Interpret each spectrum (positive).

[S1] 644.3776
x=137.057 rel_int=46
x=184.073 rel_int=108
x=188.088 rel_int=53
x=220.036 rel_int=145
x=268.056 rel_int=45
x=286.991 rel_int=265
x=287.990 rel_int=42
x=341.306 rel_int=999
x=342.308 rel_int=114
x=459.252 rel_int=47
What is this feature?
C29H59NO12P+; most likely C29H58NO12P as [M+H]+. No structure assigned. Class: Glycerophospholipids. Eluted at 6.7 min.
Assigned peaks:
341.306 C21H41O3+
220.036 C7H11NO5P+
184.073 C5H15NO4P+
Possible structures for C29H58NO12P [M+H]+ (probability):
0.16 CCCCCCCCCCCCCCCCCC(=O)OCC(O)COP(=O)(O)OCCNCC1(O)OCC(O)C(O)C1O
0.13 CCCCCCCCCCCCCCCCCC(=O)OC(CO)COP(=O)(O)OCCNCC1(O)OCC(O)C(O)C1O
0.71 other

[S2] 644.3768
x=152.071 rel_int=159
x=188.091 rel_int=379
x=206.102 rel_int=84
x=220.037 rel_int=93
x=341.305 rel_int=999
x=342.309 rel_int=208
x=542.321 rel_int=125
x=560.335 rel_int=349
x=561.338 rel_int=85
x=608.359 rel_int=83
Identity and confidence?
C29H59NO12P+; most likely C29H58NO12P as [M+H]+. No structure assigned. Class: Glycerophospholipids. Eluted at 6.8 min.
Assigned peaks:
560.335 C28H51NO8P+ (CH8O4 lost)
341.305 C21H41O3+
220.037 C7H11NO5P+
206.102 C8H16NO5+
188.091 C8H14NO4+
152.071 C8H10NO2+
Possible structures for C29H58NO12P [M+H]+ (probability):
0.32 CCCCCCCCCCCCCCCCCC(=O)OCC(O)COP(=O)(O)OCCNCC1(O)OCC(O)C(O)C1O
0.17 CCCCCCCCCCCCCCCCCC(=O)OC(CO)COP(=O)(O)OCCNCC1(O)OCC(O)C(O)C1O
0.51 other

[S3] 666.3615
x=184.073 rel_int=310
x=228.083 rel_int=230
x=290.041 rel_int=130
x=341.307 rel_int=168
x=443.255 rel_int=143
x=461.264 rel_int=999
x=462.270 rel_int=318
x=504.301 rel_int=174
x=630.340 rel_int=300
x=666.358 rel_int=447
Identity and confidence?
C29H58NNaO12P+; most likely C29H58NO12P as [M+Na]+. No structure assigned. Class: Glycerophospholipids. Eluted at 6.8 min.
Assigned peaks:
666.358 precursor
461.264 C21H43NaO7P+
443.255 C21H41NaO6P+
341.307 C24H39N+•
290.041 C8H14NNaO7P+
Possible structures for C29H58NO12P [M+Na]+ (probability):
0.11 CCCCCCCCCCCCCCCCCC(=O)OCC(O)COP(=O)(O)OCCNCC1(O)OCC(O)C(O)C1O
0.05 CCCCCCCCCCCCCCCCCC(=O)OCC(O)COP(=O)(O)OCCNC1OC(CO)C(O)C(O)C1O (in silico)
0.04 CCCCCCCCCCCCCCCCCC(=O)OC(CO)COP(=O)(O)OCCNCC1(O)OCC(O)C(O)C1O
0.80 other

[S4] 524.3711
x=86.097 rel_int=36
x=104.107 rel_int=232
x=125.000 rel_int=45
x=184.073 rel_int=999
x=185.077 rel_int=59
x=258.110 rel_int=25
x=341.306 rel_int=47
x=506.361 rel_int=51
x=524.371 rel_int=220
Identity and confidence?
Level 3: LPC 18:0 | C26H54NO7P | [M+H]+. Eluted at 7.0 min.
Assigned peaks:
524.371 precursor
506.361 C26H53NO6P+ (H2O lost)
341.306 C21H41O3+ (C5H14NO4P lost)
184.073 C5H15NO4P+
125.000 C2H6O4P+
104.107 C5H14NO+

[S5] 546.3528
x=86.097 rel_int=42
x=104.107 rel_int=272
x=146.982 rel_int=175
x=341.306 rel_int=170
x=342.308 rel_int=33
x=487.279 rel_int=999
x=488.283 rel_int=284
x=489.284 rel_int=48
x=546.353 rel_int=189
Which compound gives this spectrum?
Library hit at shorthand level: LPC 18:0 | C26H54NO7P | [M+Na]+. (lysophosphatidylcholine). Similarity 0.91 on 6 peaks. Eluted at 7.0 min.
Assigned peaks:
546.353 precursor
487.279 C23H45NaO7P+ (C3H9N lost)
341.306 C21H41O3+
146.982 C2H5NaO4P+
104.107 C5H14NO+
86.097 C5H12N+

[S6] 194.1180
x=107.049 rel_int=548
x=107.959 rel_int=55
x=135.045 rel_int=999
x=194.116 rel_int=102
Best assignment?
The ion is C11H16NO2+. Eluted at 7.1 min.
Assigned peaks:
194.116 precursor
135.045 C8H7O2+ (C3H9N lost)
107.049 C7H7O+ (C4H9NO lost)

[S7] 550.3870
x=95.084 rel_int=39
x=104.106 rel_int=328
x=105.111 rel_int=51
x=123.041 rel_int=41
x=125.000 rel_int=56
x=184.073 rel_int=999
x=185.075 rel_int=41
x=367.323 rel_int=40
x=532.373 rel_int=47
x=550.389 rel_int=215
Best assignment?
Level 3: LPC 20:1 | C28H56NO7P | [M+H]+. Eluted at 7.2 min.
Assigned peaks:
550.389 precursor
184.073 C5H15NO4P+
125.000 C2H6O4P+

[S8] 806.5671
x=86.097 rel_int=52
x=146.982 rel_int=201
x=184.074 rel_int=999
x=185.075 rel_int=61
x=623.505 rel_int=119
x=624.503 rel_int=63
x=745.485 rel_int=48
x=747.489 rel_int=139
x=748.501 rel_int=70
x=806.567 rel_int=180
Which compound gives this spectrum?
C46H81NO8P+; most likely C46H80NO8P as [M+H]+. No structure assigned. Class: Glycerophospholipids. Eluted at 7.3 min.
Assigned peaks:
806.567 precursor
623.505 C41H67O4+ (C5H14NO4P lost)
184.074 C5H15NO4P+
86.097 C5H12N+

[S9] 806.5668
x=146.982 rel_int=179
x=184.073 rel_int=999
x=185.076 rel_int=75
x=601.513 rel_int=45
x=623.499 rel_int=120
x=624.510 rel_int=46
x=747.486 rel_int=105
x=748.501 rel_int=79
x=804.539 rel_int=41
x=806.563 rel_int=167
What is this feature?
C46H81NO8P+; most likely C46H80NO8P as [M+H]+. No structure assigned. Class: Glycerophospholipids. Eluted at 7.5 min.
Assigned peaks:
806.563 precursor
624.510 C37H71NO4P+ (C9H10O4 lost)
184.073 C5H15NO4P+

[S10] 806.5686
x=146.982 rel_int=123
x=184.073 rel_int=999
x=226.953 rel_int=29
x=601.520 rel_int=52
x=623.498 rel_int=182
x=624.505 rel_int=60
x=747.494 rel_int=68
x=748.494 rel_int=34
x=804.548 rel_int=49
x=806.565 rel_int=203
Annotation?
C46H81NO8P+; most likely C46H80NO8P as [M+H]+. No structure assigned. Class: Glycerophospholipids. Eluted at 7.5 min.
Assigned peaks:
806.565 precursor
747.494 C43H72O8P+ (C3H9N lost)
601.520 C39H69O4+
184.073 C5H15NO4P+

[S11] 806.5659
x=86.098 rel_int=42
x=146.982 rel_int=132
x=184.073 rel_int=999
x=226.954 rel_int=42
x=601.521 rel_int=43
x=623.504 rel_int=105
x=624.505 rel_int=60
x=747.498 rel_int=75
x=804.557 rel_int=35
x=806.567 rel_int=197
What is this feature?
C46H81NO8P+; most likely C46H80NO8P as [M+H]+. No structure assigned. Class: Glycerophospholipids. Eluted at 7.7 min.
Assigned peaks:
806.567 precursor
747.498 C43H72O8P+ (C3H9N lost)
623.504 C41H67O4+ (C5H14NO4P lost)
601.521 C39H69O4+
184.073 C5H15NO4P+

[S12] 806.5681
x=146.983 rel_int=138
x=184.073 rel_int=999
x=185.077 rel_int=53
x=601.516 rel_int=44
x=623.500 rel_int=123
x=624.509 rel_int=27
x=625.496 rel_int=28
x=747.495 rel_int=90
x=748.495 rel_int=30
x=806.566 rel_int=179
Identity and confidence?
C46H81NO8P+; most likely C46H80NO8P as [M+H]+. No structure assigned. Class: Glycerophospholipids. Eluted at 7.8 min.
Assigned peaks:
806.566 precursor
747.495 C43H72O8P+ (C3H9N lost)
623.500 C34H72O7P+ (C12H9NO lost)
184.073 C5H15NO4P+

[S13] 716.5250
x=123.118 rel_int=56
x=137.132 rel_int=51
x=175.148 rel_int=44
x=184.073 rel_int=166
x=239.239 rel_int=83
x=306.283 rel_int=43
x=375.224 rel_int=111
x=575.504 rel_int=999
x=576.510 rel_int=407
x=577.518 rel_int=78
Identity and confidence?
The ion is C39H75NO8P+. Class: Glycerophospholipids. Eluted at 8.1 min.
Assigned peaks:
577.518 C37H69O4+ (C2H6NO4P lost)
575.504 C37H67O4+ (C2H8NO4P lost)
184.073 C5H15NO4P+
175.148 C13H19+
137.132 C10H17+

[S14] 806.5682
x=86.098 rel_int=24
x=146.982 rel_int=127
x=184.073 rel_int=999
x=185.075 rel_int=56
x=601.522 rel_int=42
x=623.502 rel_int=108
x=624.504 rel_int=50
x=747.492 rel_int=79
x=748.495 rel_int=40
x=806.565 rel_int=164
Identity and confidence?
C46H81NO8P+; most likely C46H80NO8P as [M+H]+. No structure assigned. Class: Glycerophospholipids. Eluted at 8.2 min.
Assigned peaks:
806.565 precursor
184.073 C5H15NO4P+

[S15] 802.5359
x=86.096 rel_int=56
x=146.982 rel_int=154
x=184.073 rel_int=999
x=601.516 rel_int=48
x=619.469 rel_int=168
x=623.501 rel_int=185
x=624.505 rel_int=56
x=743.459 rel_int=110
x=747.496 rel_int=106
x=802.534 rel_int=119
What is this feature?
The ion is C44H78NNaO8P+. Class: Glycerophospholipids. Eluted at 8.2 min.
Assigned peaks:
802.534 precursor
601.516 C37H70NaO4+
146.982 C2H5NaO4P+
86.096 C5H12N+

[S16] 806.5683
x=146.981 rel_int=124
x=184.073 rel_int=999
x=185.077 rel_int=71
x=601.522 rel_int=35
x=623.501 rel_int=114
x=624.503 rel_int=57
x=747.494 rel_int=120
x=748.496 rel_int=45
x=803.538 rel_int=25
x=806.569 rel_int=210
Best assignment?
C46H81NO8P+; most likely C46H80NO8P as [M+H]+. No structure assigned. Class: Glycerophospholipids. Eluted at 8.2 min.
Assigned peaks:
806.569 precursor
747.494 C43H72O8P+ (C3H9N lost)
184.073 C5H15NO4P+

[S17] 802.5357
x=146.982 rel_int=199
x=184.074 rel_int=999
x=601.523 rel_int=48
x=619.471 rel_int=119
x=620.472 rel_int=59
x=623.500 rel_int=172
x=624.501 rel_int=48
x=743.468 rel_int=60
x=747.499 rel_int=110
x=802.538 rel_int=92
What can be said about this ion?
The ion is C44H78NNaO8P+. Class: Glycerophospholipids. Eluted at 8.2 min.
Assigned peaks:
802.538 precursor
747.499 C43H72O8P+ (CH6NNa lost)
146.982 C2H5NaO4P+

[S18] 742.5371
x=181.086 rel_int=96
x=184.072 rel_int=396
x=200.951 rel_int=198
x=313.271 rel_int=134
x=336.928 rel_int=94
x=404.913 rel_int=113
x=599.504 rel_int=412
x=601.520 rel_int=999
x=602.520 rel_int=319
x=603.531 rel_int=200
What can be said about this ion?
The ion is C41H77NO8P+. Class: Glycerophospholipids. Eluted at 8.2 min.
Assigned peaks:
601.520 C39H69O4+ (C2H8NO4P lost)
599.504 C39H67O4+ (C2H10NO4P lost)
181.086 C10H13O3+

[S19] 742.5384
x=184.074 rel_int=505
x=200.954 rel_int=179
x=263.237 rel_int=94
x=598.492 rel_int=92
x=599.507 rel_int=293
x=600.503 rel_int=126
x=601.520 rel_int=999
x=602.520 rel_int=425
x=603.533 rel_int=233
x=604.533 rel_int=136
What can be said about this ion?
The ion is C41H77NO8P+. Eluted at 8.3 min.
Assigned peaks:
603.533 C39H71O4+ (C2H6NO4P lost)
601.520 C39H69O4+ (C2H8NO4P lost)
263.237 C18H31O+
184.074 C5H15NO4P+

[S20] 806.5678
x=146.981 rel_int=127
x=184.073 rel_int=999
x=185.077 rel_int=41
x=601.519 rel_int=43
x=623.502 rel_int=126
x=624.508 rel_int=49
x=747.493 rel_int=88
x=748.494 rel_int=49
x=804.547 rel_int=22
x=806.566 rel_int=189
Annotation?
C46H81NO8P+; most likely C46H80NO8P as [M+H]+. No structure assigned. Eluted at 8.3 min.
Assigned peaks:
806.566 precursor
748.494 C42H71NO8P+ (C4H10 lost)
747.493 C43H72O8P+ (C3H9N lost)
601.519 C39H69O4+
184.073 C5H15NO4P+

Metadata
Organism or sample type: Mus musculus
Mass spectrometer: maXis
Preparation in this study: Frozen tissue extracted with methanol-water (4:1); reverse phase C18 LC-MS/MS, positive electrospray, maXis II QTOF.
Run details: latitude and longitude as deposited: 32.88 N, 117.23 W; medium: normal chow; sex: female; extract: methanol-water (4:1); treatment: gavage of labeled Leu-CA; material: liver; method: C18 reverse phase, ESI positive, maXis II
Project: Isotopically Labeled Bile Acid Gavage Experiment
